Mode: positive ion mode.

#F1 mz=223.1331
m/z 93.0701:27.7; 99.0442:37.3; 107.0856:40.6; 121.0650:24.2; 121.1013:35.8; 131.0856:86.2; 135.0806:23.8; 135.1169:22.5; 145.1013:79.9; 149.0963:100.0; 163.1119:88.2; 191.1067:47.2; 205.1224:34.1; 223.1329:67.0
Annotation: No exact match. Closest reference: Methyl jasmonate, CCC=CCC1C(=O)CCC1CC(=O)OC ([M+H]+ 225.1485), shifted by -2.0157 (-H2). (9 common, 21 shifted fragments) Ion C13H19O3+, neutral C13H18O3. Likely change: two fewer hydrogens (one more ring or double bond). Treat the relationship as a lead only. Eluted at 455 s.
Fragment ions: 93.0701 C7H9+; 107.0856 C8H11+; 121.0650 C8H9O+; 121.1013 C9H13+; 131.0856 C10H11+ (C3H8O3 lost); 145.1013 C11H13+ (C2H6O3 lost); 149.0963 C10H13O+ (C3H6O2 lost); 163.1119 C11H15O+ (C2H4O2 lost); 191.1067 C12H15O2+ (CH4O lost); 205.1224 C13H17O2+ (H2O lost); 223.1329 C13H19O3+ precursor

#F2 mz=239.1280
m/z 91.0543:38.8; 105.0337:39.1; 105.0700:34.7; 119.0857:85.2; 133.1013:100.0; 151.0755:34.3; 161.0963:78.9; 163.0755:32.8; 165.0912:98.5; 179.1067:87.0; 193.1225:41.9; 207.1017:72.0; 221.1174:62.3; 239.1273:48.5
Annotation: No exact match. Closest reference: Methyl jasmonate, CCC=CCC1C(=O)CCC1CC(=O)OC ([M+H]+ 225.1485), shifted by +13.9793 (+O -H2). 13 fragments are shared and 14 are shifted. So [M+H]+ of C13H18O4. The link is tentative. Eluted at 455 s.
Fragment ions: 91.0543 C7H7+; 105.0337 C7H5O+; 105.0700 C8H9+; 119.0857 C9H11+; 133.1013 C10H13+; 151.0755 C9H11O2+ (C4H8O2 lost); 161.0963 C11H13O+ (C2H6O3 lost); 163.0755 C10H11O2+ (C3H8O2 lost); 165.0912 C10H13O2+ (C3H6O2 lost); 179.1067 C11H15O2+ (C2H4O2 lost); 193.1225 C12H17O2+ (CH2O2 lost); 207.1017 C12H15O3+ (CH4O lost); 221.1174 C13H17O3+ (H2O lost); 239.1273 C13H19O4+ precursor

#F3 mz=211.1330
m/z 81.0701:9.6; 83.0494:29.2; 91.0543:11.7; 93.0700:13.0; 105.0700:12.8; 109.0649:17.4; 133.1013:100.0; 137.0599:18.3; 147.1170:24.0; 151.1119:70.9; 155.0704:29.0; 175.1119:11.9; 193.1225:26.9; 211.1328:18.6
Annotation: C12H18O3, seen as [M+H]+. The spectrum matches Jasmonic acid, CCC=CCC1C(=O)CCC1CC(=O)O (MSI level 2). Eluted at 456 s.
Fragment ions: 81.0701 C6H9+; 83.0494 C5H7O+; 91.0543 C7H7+; 93.0700 C7H9+; 105.0700 C8H9+; 109.0649 C7H9O+; 133.1013 C10H13+ (C2H6O3 lost); 137.0599 C8H9O2+ (C4H10O lost); 147.1170 C11H15+ (CH2O2 + H2O lost); 151.1119 C10H15O+ from *C1CCC(=O)C1CC=CCC; 155.0704 C8H11O3+ from *CC1C(=O)CCC1CC(=O)O; 175.1119 C12H15O+ (2 H2O lost); 193.1225 C12H17O2+ (H2O lost); 211.1328 C12H19O3+ precursor

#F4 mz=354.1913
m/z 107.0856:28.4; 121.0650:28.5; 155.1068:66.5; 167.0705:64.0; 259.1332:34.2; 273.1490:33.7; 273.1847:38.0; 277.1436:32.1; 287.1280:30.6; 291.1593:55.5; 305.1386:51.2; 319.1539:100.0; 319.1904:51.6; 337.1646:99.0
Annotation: C18H28NO6+; most likely C18H24O6 as [M+NH4]+. No structure assigned. Eluted at 456 s.
Fragment ions: 107.0856 C8H11+; 121.0650 C8H9O+; 155.1068 C9H15O2+; 167.0705 C9H11O3+; 259.1332 C16H19O3+ (C2H9NO3 lost); 273.1490 C17H21O3+ (CH7NO3 lost); 277.1436 C16H21O4+ (C2H7NO2 lost); 287.1280 C17H19O4+ (CH9NO2 lost); 291.1593 C17H23O4+ (CH5NO2 lost); 305.1386 C17H21O5+ (CH7NO lost); 319.1539 C18H23O5+ (H2O + NH3 lost); 337.1646 C18H25O6+ (NH3 lost)

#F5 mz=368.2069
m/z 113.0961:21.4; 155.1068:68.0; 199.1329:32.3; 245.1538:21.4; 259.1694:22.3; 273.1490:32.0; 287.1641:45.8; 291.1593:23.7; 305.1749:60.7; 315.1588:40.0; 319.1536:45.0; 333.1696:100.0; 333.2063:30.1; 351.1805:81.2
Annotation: C19H30NO6+; most likely C19H26O6 as [M+NH4]+. No structure assigned. Eluted at 457 s.
Fragment ions: 113.0961 C7H13O+; 155.1068 C9H15O2+; 199.1329 C11H19O3+; 245.1538 C16H21O2+; 259.1694 C17H23O2+; 273.1490 C17H21O3+ (C2H9NO3 lost); 287.1641 C18H23O3+ (CH7NO3 lost); 291.1593 C17H23O4+ (C2H7NO2 lost); 305.1749 C18H25O4+ (CH5NO2 lost); 315.1588 C19H23O4+ (2 H2O + NH3 lost); 319.1536 C18H23O5+ (CH7NO lost); 333.1696 C19H25O5+ (H2O + NH3 lost); 351.1805 C19H27O6+ (NH3 lost)

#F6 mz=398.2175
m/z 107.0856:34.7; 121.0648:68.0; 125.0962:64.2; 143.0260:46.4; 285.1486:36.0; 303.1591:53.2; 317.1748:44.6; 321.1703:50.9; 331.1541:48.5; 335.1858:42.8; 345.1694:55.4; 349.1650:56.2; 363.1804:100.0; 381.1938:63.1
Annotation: Ion formula C20H32NO7+; adduct and structure open. Eluted at 457 s.
Fragment ions: 107.0856 C8H11+; 121.0648 C8H9O+; 125.0962 C8H13O+; 285.1486 C18H21O3+; 303.1591 C18H23O4+ (C2H9NO3 lost); 317.1748 C19H25O4+ (CH7NO3 lost); 321.1703 C18H25O5+ (C2H7NO2 lost); 331.1541 C19H23O5+ (CH9NO2 lost); 335.1858 C19H27O5+ (CH5NO2 lost); 345.1694 C20H25O5+ (2 H2O + NH3 lost); 349.1650 C19H25O6+ (CH7NO lost); 363.1804 C20H27O6+ (H2O + NH3 lost)

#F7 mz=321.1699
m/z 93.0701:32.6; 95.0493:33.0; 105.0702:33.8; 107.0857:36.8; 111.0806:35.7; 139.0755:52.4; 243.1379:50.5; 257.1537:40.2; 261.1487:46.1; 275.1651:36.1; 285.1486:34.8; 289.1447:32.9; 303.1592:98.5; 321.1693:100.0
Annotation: Ion formula C18H25O5+; adduct and structure open. Eluted at 458 s.
Fragment ions: 93.0701 C7H9+; 95.0493 C6H7O+; 105.0702 C8H9+; 107.0857 C8H11+; 111.0806 C7H11O+; 139.0755 C8H11O2+; 243.1379 C16H19O2+ (C2H6O3 lost); 257.1537 C17H21O2+ (CH2O2 + H2O lost); 261.1487 C16H21O3+ (C2H4O2 lost); 275.1651 C17H23O3+ (CH2O2 lost); 285.1486 C18H21O3+ (2 H2O lost); 289.1447 C17H21O4+ (CH4O lost); 303.1592 C18H23O4+ (H2O lost); 321.1693 C18H25O5+ precursor

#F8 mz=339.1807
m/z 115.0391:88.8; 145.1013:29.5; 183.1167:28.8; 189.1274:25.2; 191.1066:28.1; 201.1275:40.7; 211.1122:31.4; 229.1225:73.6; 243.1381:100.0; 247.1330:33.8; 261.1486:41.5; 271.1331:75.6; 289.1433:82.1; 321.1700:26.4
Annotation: Ion formula C18H27O6+; adduct and structure open. Eluted at 459 s.
Fragment ions: 115.0391 C5H7O3+; 145.1013 C11H13+; 183.1167 C14H15+; 189.1274 C13H17O+; 191.1066 C12H15O2+; 201.1275 C14H17O+; 211.1122 C15H15O+; 229.1225 C15H17O2+; 243.1381 C16H19O2+ (C2H8O4 lost); 247.1330 C15H19O3+ (C3H8O3 lost); 261.1486 C16H21O3+ (C2H6O3 lost); 271.1331 C17H19O3+ (CH8O3 lost); 289.1433 C17H21O4+ (CH6O2 lost); 321.1700 C18H25O5+ (H2O lost)

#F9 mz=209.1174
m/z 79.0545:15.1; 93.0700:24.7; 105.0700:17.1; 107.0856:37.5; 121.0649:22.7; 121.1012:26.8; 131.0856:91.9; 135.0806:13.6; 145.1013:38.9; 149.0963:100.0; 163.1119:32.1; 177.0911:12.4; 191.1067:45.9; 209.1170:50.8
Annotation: Ion formula C12H17O3+; adduct and structure open. Eluted at 459 s.
Fragment ions: 79.0545 C6H7+; 93.0700 C7H9+; 105.0700 C8H9+; 107.0856 C8H11+; 121.0649 C8H9O+ (C4H8O2 lost); 121.1012 C9H13+ (C3H4O3 lost); 131.0856 C10H11+ (C2H6O3 lost); 135.0806 C9H11O+ (C3H6O2 lost); 145.1013 C11H13+ (CH2O2 + H2O lost); 149.0963 C10H13O+ (C2H4O2 lost); 163.1119 C11H15O+ (CH2O2 lost); 177.0911 C11H13O2+ (CH4O lost); 191.1067 C12H15O2+ (H2O lost); 209.1170 C12H17O3+ precursor

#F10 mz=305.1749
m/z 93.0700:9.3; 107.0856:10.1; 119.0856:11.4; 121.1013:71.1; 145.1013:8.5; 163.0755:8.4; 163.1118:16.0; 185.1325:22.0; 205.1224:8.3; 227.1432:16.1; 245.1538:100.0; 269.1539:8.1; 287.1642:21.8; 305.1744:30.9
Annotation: Ion formula C18H25O4+; adduct and structure open. Eluted at 460 s.
Fragment ions: 93.0700 C7H9+; 107.0856 C8H11+; 119.0856 C9H11+; 121.1013 C9H13+; 145.1013 C11H13+; 163.0755 C10H11O2+; 163.1118 C11H15O+; 185.1325 C14H17+; 205.1224 C13H17O2+; 227.1432 C16H19O+ (C2H6O3 lost); 245.1538 C16H21O2+ (C2H4O2 lost); 269.1539 C18H21O2+ (2 H2O lost); 287.1642 C18H23O3+ (H2O lost); 305.1744 C18H25O4+ precursor

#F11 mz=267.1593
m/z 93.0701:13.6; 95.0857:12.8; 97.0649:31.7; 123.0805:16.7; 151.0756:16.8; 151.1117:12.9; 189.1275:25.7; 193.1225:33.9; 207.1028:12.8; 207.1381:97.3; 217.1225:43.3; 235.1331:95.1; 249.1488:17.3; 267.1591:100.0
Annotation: Level 3: related to the [M+H]+ ion of Methyl jasmonate, CCC=CCC1C(=O)CCC1CC(=O)OC, with +C2H2O (+42.0106 Da). 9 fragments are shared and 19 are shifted. So [M+H]+ of C15H22O4. Treat the relationship as a lead only. Eluted at 460 s.
Fragment ions: 93.0701 C7H9+; 95.0857 C7H11+; 97.0649 C6H9O+; 123.0805 C8H11O+; 151.0756 C9H11O2+; 151.1117 C10H15O+; 189.1275 C13H17O+ (C2H6O3 lost); 193.1225 C12H17O2+ (C3H6O2 lost); 207.1381 C13H19O2+ (C2H4O2 lost); 217.1225 C14H17O2+ (CH6O2 lost); 235.1331 C14H19O3+ (CH4O lost); 249.1488 C15H21O3+ (H2O lost); 267.1591 C15H23O4+ precursor

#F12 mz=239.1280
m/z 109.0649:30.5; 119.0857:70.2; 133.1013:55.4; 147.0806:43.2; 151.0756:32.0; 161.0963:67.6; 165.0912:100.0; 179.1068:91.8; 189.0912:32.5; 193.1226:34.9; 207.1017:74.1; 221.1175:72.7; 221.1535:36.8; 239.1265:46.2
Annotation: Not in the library, but it fragments like Methyl jasmonate (CCC=CCC1C(=O)CCC1CC(=O)OC) offset by +13.9793 = +O -H2. (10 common, 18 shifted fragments) Ion C13H19O4+, neutral C13H18O4. The scaffold is a hypothesis. Eluted at 461 s.
Fragment ions: 109.0649 C7H9O+; 119.0857 C9H11+; 133.1013 C10H13+; 147.0806 C10H11O+ (C3H8O3 lost); 151.0756 C9H11O2+ (C4H8O2 lost); 161.0963 C11H13O+ (C2H6O3 lost); 165.0912 C10H13O2+ (C3H6O2 lost); 179.1068 C11H15O2+ (C2H4O2 lost); 189.0912 C12H13O2+ (CH6O2 lost); 193.1226 C12H17O2+ (CH2O2 lost); 207.1017 C12H15O3+ (CH4O lost); 221.1175 C13H17O3+ (H2O lost); 239.1265 C13H19O4+ precursor

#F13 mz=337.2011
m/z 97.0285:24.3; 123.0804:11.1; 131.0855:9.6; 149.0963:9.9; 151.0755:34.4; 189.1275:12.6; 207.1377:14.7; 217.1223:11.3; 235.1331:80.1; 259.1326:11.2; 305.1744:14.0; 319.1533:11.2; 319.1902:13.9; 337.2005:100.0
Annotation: Ion formula C19H29O5+; adduct and structure open. Eluted at 461 s.
Fragment ions: 97.0285 C5H5O2+; 123.0804 C8H11O+; 131.0855 C10H11+; 149.0963 C10H13O+; 151.0755 C9H11O2+; 189.1275 C13H17O+; 207.1377 C13H19O2+; 217.1223 C14H17O2+; 235.1331 C14H19O3+; 259.1326 C16H19O3+ (C3H10O2 lost); 305.1744 C18H25O4+ (CH4O lost); 319.1902 C19H27O4+ (H2O lost); 337.2005 C19H29O5+ precursor

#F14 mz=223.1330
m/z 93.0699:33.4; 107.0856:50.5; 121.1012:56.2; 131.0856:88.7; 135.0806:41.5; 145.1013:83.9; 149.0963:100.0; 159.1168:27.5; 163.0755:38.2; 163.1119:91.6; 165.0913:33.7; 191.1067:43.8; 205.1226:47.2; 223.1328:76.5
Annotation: Level 3: related to the [M+H]+ ion of Methyl jasmonate, CCC=CCC1C(=O)CCC1CC(=O)OC, with -H2 (-2.0157 Da). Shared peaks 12, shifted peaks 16. So [M+H]+ of C13H18O3. The link is tentative. Eluted at 462 s.
Fragment ions: 93.0699 C7H9+; 107.0856 C8H11+; 121.1012 C9H13+; 131.0856 C10H11+ (C3H8O3 lost); 145.1013 C11H13+ (C2H6O3 lost); 149.0963 C10H13O+ (C3H6O2 lost); 159.1168 C12H15+ (CH2O2 + H2O lost); 163.0755 C10H11O2+ (C3H8O lost); 163.1119 C11H15O+ (C2H4O2 lost); 165.0913 C10H13O2+ (C3H6O lost); 191.1067 C12H15O2+ (CH4O lost); 205.1226 C13H17O2+ (H2O lost); 223.1328 C13H19O3+ precursor

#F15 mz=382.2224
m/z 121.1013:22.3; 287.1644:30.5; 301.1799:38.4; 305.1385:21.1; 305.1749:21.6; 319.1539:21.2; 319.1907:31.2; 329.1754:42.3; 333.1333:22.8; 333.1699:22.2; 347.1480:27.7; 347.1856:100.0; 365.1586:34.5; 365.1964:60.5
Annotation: C20H32NO6+; most likely C20H28O6 as [M+NH4]+. No structure assigned. Eluted at 462 s.
Fragment ions: 121.1013 C9H13+; 287.1644 C18H23O3+ (C2H9NO3 lost); 301.1799 C19H25O3+ (CH7NO3 lost); 305.1385 C17H21O5+ (C3H11NO lost); 305.1749 C18H25O4+ (C2H7NO2 lost); 319.1539 C18H23O5+ (C2H9NO lost); 319.1907 C19H27O4+ (CH5NO2 lost); 329.1754 C20H25O4+ (2 H2O + NH3 lost); 333.1699 C19H25O5+ (CH7NO lost); 347.1856 C20H27O5+ (H2O + NH3 lost); 365.1964 C20H29O6+ (NH3 lost)

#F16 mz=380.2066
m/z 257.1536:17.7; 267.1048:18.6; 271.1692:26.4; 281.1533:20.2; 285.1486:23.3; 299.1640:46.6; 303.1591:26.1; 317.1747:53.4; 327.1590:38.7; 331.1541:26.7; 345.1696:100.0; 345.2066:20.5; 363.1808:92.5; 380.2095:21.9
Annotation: C20H30NO6+; most likely C20H26O6 as [M+NH4]+. No structure assigned. Eluted at 462 s.
Fragment ions: 257.1536 C17H21O2+; 271.1692 C18H23O2+; 281.1533 C19H21O2+ (CH9NO4 lost); 285.1486 C18H21O3+ (C2H9NO3 lost); 299.1640 C19H23O3+ (CH7NO3 lost); 303.1591 C18H23O4+ (C2H7NO2 lost); 317.1747 C19H25O4+ (CH5NO2 lost); 327.1590 C20H23O4+ (2 H2O + NH3 lost); 331.1541 C19H23O5+ (CH7NO lost); 345.1696 C20H25O5+ (H2O + NH3 lost); 363.1808 C20H27O6+ (NH3 lost); 380.2095 C20H30NO6+ precursor

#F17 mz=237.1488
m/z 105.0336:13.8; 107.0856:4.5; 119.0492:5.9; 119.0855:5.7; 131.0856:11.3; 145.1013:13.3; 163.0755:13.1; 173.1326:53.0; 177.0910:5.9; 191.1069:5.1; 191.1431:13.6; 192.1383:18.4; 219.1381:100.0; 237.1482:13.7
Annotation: C14H21O3+; most likely C14H20O3 as [M+H]+. No structure assigned. Eluted at 463 s.
Fragment ions: 105.0336 C7H5O+; 107.0856 C8H11+; 119.0492 C8H7O+; 119.0855 C9H11+; 131.0856 C10H11+; 145.1013 C11H13+ (C3H8O3 lost); 163.0755 C10H11O2+ (C4H10O lost); 173.1326 C13H17+ (CH2O2 + H2O lost); 177.0910 C11H13O2+ (C3H8O lost); 191.1069 C12H15O2+ (C2H6O lost); 191.1431 C13H19O+ (CH2O2 lost); 219.1381 C14H19O2+ (H2O lost); 237.1482 C14H21O3+ precursor

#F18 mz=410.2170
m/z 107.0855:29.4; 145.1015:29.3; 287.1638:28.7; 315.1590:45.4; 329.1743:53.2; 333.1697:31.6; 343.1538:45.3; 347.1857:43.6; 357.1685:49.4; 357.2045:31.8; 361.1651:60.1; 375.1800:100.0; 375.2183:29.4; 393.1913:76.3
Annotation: C21H32NO7+; most likely C21H28O7 as [M+NH4]+. No structure assigned. Eluted at 464 s.
Fragment ions: 107.0855 C8H11+; 145.1015 C11H13+; 287.1638 C18H23O3+; 315.1590 C19H23O4+ (C2H9NO3 lost); 329.1743 C20H25O4+ (CH7NO3 lost); 333.1697 C19H25O5+ (C2H7NO2 lost); 343.1538 C20H23O5+ (CH9NO2 lost); 347.1857 C20H27O5+ (CH5NO2 lost); 361.1651 C20H25O6+ (CH7NO lost); 375.1800 C21H27O6+ (H2O + NH3 lost); 393.1913 C21H29O7+ (NH3 lost)

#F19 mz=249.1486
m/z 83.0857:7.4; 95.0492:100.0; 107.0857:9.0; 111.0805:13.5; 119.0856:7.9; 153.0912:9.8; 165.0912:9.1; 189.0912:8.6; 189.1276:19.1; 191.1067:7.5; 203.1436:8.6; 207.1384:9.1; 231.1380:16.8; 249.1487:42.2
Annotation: Ion formula C15H21O3+; adduct and structure open. Eluted at 465 s.
Fragment ions: 83.0857 C6H11+; 95.0492 C6H7O+; 107.0857 C8H11+; 111.0805 C7H11O+; 119.0856 C9H11+; 153.0912 C9H13O2+ (C6H8O lost); 165.0912 C10H13O2+ (C5H8O lost); 189.0912 C12H13O2+ (C3H8O lost); 189.1276 C13H17O+ (C2H4O2 lost); 191.1067 C12H15O2+ (C3H6O lost); 203.1436 C14H19O+ (CH2O2 lost); 207.1384 C13H19O2+ (C2H2O lost); 231.1380 C15H19O2+ (H2O lost); 249.1487 C15H21O3+ precursor

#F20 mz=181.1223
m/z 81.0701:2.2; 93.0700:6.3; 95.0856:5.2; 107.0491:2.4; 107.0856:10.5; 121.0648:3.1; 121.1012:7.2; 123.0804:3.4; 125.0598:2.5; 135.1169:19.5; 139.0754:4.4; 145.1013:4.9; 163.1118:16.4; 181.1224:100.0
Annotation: [M+H]+ of Dihydroactinidiolide (C11H16O2); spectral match. CC1(C)CCCC2(C)OC(=O)C=C12. Eluted at 465 s.
Fragment ions: 81.0701 C6H9+; 93.0700 C7H9+ (C4H8O2 lost); 95.0856 C7H11+ (C4H6O2 lost); 107.0491 C7H7O+ (C4H10O lost); 107.0856 C8H11+ (C3H6O2 lost); 121.0648 C8H9O+ (C3H8O lost); 121.1012 C9H13+ (C2H4O2 lost); 123.0804 C8H11O+ (C3H6O lost); 125.0598 C7H9O2+ (C4H8 lost); 135.1169 C10H15+ (CH2O2 lost); 139.0754 C8H11O2+ (C3H6 lost); 145.1013 C11H13+ (2 H2O lost); 163.1118 C11H15O+ (H2O lost); 181.1224 C11H17O2+ precursor

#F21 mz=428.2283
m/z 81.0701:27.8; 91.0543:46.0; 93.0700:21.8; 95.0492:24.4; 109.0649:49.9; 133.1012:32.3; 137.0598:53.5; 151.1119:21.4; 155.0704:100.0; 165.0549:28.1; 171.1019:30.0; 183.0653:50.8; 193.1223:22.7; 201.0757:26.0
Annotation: C21H34NO8+; most likely C21H30O8 as [M+NH4]+. No structure assigned. Eluted at 466 s.
Fragment ions: 81.0701 C6H9+; 91.0543 C7H7+; 93.0700 C7H9+; 95.0492 C6H7O+; 109.0649 C7H9O+; 133.1012 C10H13+; 137.0598 C8H9O2+; 151.1119 C10H15O+; 155.0704 C8H11O3+; 165.0549 C9H9O3+; 171.1019 C9H15O3+; 183.0653 C9H11O4+; 193.1223 C12H17O2+; 201.0757 C9H13O5+

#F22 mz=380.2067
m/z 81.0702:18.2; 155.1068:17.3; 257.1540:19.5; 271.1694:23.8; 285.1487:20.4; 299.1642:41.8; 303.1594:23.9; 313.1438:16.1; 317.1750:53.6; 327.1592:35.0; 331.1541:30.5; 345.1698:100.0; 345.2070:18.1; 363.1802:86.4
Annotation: C20H30NO6+; most likely C20H26O6 as [M+NH4]+. No structure assigned. Eluted at 469 s.
Fragment ions: 81.0702 C6H9+; 155.1068 C9H15O2+; 257.1540 C17H21O2+; 271.1694 C18H23O2+; 285.1487 C18H21O3+ (C2H9NO3 lost); 299.1642 C19H23O3+ (CH7NO3 lost); 303.1594 C18H23O4+ (C2H7NO2 lost); 313.1438 C19H21O4+ (CH9NO2 lost); 317.1750 C19H25O4+ (CH5NO2 lost); 327.1592 C20H23O4+ (2 H2O + NH3 lost); 331.1541 C19H23O5+ (CH7NO lost); 345.1698 C20H25O5+ (H2O + NH3 lost); 363.1802 C20H27O6+ (NH3 lost)

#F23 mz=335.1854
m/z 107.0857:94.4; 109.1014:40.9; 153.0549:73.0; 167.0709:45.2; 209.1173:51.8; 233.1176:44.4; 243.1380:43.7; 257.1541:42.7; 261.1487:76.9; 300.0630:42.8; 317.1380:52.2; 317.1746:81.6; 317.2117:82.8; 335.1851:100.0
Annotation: Ion formula C19H27O5+; adduct and structure open. Eluted at 470 s.
Fragment ions: 107.0857 C8H11+; 109.1014 C8H13+; 153.0549 C8H9O3+; 167.0709 C9H11O3+; 209.1173 C12H17O3+; 233.1176 C14H17O3+; 243.1380 C16H19O2+ (C3H8O3 lost); 257.1541 C17H21O2+ (C2H6O3 lost); 261.1487 C16H21O3+ (C3H6O2 lost); 317.1746 C19H25O4+ (H2O lost); 335.1851 C19H27O5+ precursor

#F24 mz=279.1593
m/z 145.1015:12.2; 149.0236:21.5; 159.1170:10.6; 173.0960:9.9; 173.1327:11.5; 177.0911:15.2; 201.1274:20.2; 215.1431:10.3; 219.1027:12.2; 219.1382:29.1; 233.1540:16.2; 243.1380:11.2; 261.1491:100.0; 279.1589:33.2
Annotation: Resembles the [M+H]+ spectrum of parthenolide (C=C1C(=O)OC2C1CCC(C)=CCCC1(C)OC21, m/z 249.1485); the precursor differs by +CH2O. 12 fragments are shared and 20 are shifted. So [M+H]+ of C16H22O4. The scaffold is a hypothesis. Eluted at 470 s.
Fragment ions: 145.1015 C11H13+; 159.1170 C12H15+; 173.0960 C12H13O+; 177.0911 C11H13O2+; 201.1274 C14H17O+ (C2H6O3 lost); 215.1431 C15H19O+ (CH2O2 + H2O lost); 219.1027 C13H15O3+ (C3H8O lost); 219.1382 C14H19O2+ (C2H4O2 lost); 233.1540 C15H21O2+ (CH2O2 lost); 243.1380 C16H19O2+ (2 H2O lost); 261.1491 C16H21O3+ (H2O lost); 279.1589 C16H23O4+ precursor

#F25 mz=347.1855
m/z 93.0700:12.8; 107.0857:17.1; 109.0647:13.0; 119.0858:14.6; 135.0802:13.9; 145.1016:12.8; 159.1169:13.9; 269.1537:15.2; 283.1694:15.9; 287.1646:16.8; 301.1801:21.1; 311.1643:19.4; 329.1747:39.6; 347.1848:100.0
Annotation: Ion formula C20H27O5+; adduct and structure open. Eluted at 472 s.
Fragment ions: 93.0700 C7H9+; 107.0857 C8H11+; 109.0647 C7H9O+; 119.0858 C9H11+; 135.0802 C9H11O+; 145.1016 C11H13+; 159.1169 C12H15+; 269.1537 C18H21O2+ (C2H6O3 lost); 283.1694 C19H23O2+ (CH2O2 + H2O lost); 287.1646 C18H23O3+ (C2H4O2 lost); 301.1801 C19H25O3+ (CH2O2 lost); 311.1643 C20H23O3+ (2 H2O lost); 329.1747 C20H25O4+ (H2O lost); 347.1848 C20H27O5+ precursor

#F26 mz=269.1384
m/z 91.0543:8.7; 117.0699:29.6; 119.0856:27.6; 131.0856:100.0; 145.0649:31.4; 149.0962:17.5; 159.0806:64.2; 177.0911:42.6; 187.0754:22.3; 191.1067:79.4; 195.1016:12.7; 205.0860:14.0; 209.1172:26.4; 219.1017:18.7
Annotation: Ion formula C14H21O5+; adduct and structure open. Eluted at 473 s.
Fragment ions: 91.0543 C7H7+; 117.0699 C9H9+; 119.0856 C9H11+; 131.0856 C10H11+; 145.0649 C10H9O+; 149.0962 C10H13O+; 159.0806 C11H11O+; 177.0911 C11H13O2+ (C3H8O3 lost); 187.0754 C12H11O2+ (C2H10O3 lost); 191.1067 C12H15O2+ (C2H6O3 lost); 195.1016 C11H15O3+ (C3H6O2 lost); 205.0860 C12H13O3+ (C2H8O2 lost); 209.1172 C12H17O3+ (C2H4O2 lost); 219.1017 C13H15O3+ (CH6O2 lost)

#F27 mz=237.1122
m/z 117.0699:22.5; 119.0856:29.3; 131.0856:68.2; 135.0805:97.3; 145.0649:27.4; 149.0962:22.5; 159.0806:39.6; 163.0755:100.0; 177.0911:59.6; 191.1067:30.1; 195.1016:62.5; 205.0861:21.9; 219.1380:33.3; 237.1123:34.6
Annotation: Ion formula C13H17O4+; adduct and structure open. Eluted at 474 s.
Fragment ions: 117.0699 C9H9+; 119.0856 C9H11+; 131.0856 C10H11+; 135.0805 C9H11O+; 145.0649 C10H9O+ (C3H8O3 lost); 149.0962 C10H13O+ (C3H4O3 lost); 159.0806 C11H11O+ (C2H6O3 lost); 163.0755 C10H11O2+ (C3H6O2 lost); 177.0911 C11H13O2+ (C2H4O2 lost); 191.1067 C12H15O2+ (CH2O2 lost); 195.1016 C11H15O3+ (C2H2O lost); 205.0861 C12H13O3+ (CH4O lost); 237.1123 C13H17O4+ precursor

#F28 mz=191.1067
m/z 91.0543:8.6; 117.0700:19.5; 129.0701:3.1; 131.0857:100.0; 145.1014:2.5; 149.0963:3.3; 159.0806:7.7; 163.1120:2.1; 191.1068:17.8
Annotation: Ion formula C12H15O2+; adduct and structure open. Eluted at 475 s.
Fragment ions: 91.0543 C7H7+; 117.0700 C9H9+ (C3H6O2 lost); 131.0857 C10H11+ (C2H4O2 lost); 159.0806 C11H11O+ (CH4O lost); 191.1068 C12H15O2+ precursor

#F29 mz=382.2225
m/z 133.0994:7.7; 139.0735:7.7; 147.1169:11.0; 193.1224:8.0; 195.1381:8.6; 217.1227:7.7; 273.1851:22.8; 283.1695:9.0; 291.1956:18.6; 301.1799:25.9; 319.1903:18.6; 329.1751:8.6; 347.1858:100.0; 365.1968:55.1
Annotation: C20H32NO6+; most likely C20H28O6 as [M+NH4]+. No structure assigned. Eluted at 475 s.
Fragment ions: 147.1169 C11H15+; 193.1224 C12H17O2+; 195.1381 C12H19O2+; 217.1227 C14H17O2+; 273.1851 C18H25O2+; 283.1695 C19H23O2+ (CH9NO4 lost); 291.1956 C18H27O3+ (C2H5NO3 lost); 301.1799 C19H25O3+ (CH7NO3 lost); 319.1903 C19H27O4+ (CH5NO2 lost); 329.1751 C20H25O4+ (2 H2O + NH3 lost); 347.1858 C20H27O5+ (H2O + NH3 lost); 365.1968 C20H29O6+ (NH3 lost)

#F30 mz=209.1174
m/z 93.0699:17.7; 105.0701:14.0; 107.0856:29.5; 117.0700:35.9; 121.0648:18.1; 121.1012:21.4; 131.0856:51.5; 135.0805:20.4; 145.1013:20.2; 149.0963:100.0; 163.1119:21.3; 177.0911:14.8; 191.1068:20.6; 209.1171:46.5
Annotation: Ion formula C12H17O3+; adduct and structure open. Possibly an in-source product of F26. Eluted at 476 s.
Fragment ions: 93.0699 C7H9+; 105.0701 C8H9+; 107.0856 C8H11+; 117.0700 C9H9+ (C3H8O3 lost); 121.0648 C8H9O+ (C4H8O2 lost); 121.1012 C9H13+ (C3H4O3 lost); 131.0856 C10H11+ (C2H6O3 lost); 135.0805 C9H11O+ (C3H6O2 lost); 145.1013 C11H13+ (CH2O2 + H2O lost); 149.0963 C10H13O+ (C2H4O2 lost); 163.1119 C11H15O+ (CH2O2 lost); 177.0911 C11H13O2+ (CH4O lost); 191.1068 C12H15O2+ (H2O lost); 209.1171 C12H17O3+ precursor

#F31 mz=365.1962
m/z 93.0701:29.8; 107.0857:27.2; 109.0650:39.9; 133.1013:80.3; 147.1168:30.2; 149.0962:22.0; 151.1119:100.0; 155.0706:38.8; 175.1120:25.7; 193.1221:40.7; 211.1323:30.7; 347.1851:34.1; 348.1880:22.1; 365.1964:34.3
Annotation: Ion formula C20H29O6+; adduct and structure open. Eluted at 478 s.
Fragment ions: 93.0701 C7H9+; 107.0857 C8H11+; 109.0650 C7H9O+; 133.1013 C10H13+; 147.1168 C11H15+; 149.0962 C10H13O+; 151.1119 C10H15O+; 155.0706 C8H11O3+; 175.1120 C12H15O+; 193.1221 C12H17O2+; 211.1323 C12H19O3+; 347.1851 C20H27O5+ (H2O lost); 365.1964 C20H29O6+ precursor

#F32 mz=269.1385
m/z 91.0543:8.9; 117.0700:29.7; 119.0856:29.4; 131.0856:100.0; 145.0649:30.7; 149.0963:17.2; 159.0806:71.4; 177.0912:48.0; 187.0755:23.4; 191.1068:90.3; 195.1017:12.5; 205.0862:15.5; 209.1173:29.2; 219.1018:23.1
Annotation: Ion formula C14H21O5+; adduct and structure open. Eluted at 478 s.
Fragment ions: 91.0543 C7H7+; 117.0700 C9H9+; 119.0856 C9H11+; 131.0856 C10H11+; 145.0649 C10H9O+; 149.0963 C10H13O+; 159.0806 C11H11O+; 177.0912 C11H13O2+ (C3H8O3 lost); 187.0755 C12H11O2+ (C2H10O3 lost); 191.1068 C12H15O2+ (C2H6O3 lost); 195.1017 C11H15O3+ (C3H6O2 lost); 205.0862 C12H13O3+ (C2H8O2 lost); 209.1173 C12H17O3+ (C2H4O2 lost); 219.1018 C13H15O3+ (CH6O2 lost)

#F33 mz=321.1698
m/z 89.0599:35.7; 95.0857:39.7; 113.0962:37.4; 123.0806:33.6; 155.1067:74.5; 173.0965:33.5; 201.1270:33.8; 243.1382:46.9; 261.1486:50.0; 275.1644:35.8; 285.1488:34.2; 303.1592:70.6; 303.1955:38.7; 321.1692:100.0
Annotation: Ion formula C18H25O5+; adduct and structure open. Eluted at 478 s.
Fragment ions: 95.0857 C7H11+; 113.0962 C7H13O+; 123.0806 C8H11O+; 155.1067 C9H15O2+; 173.0965 C12H13O+; 201.1270 C14H17O+; 243.1382 C16H19O2+ (C2H6O3 lost); 261.1486 C16H21O3+ (C2H4O2 lost); 275.1644 C17H23O3+ (CH2O2 lost); 285.1488 C18H21O3+ (2 H2O lost); 303.1592 C18H23O4+ (H2O lost); 321.1692 C18H25O5+ precursor

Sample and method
Source given for the study: Ocean Environmental Samples
Instrument: Q Exactive
Sample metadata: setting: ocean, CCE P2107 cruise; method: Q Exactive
Data set: 220420 CCEP2107JA EnvMetabOrbi
